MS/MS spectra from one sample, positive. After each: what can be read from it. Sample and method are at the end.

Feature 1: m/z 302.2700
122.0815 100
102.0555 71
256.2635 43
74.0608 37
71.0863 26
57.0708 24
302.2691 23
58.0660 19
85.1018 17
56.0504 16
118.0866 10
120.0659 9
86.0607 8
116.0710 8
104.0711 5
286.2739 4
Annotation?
Fragment formulas: 256.2635 C16H34NO+, 122.0815 C4H12NO3+, 102.0555 C4H8NO2+, 74.0608 C3H8NO+, 71.0863 C5H11+, 57.0708 C4H9+. Ion C17H36NO3+, likely [M+H]+ of C17H35NO3; structure open. Observed at 757 s.

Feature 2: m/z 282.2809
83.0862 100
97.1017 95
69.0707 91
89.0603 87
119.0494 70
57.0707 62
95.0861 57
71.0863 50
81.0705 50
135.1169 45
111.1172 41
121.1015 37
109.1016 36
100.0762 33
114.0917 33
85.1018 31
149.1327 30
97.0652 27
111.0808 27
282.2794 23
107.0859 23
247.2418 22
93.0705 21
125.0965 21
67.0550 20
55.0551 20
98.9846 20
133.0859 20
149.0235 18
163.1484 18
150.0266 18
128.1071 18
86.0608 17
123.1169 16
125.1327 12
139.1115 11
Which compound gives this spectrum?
Assigned ions: 97.1017 C7H13+, 83.0862 C6H11+, 69.0707 C5H9+. Ion formula C18H36NO+; adduct and structure open. Likely class: Fatty Acyls. Observed at 757 s.

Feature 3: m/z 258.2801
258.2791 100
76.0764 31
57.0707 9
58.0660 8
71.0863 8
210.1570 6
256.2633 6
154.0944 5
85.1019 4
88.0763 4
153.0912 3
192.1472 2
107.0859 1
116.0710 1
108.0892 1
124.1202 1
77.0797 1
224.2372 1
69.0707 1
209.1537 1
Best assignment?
Ion C16H36NO+, likely [M+H]+ of C16H35NO; structure open. Observed at 759 s.

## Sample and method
Sample origin: Theonella swinhoei
Instrument: Q Exactive
Sample: strain: yellow chemotype
Study: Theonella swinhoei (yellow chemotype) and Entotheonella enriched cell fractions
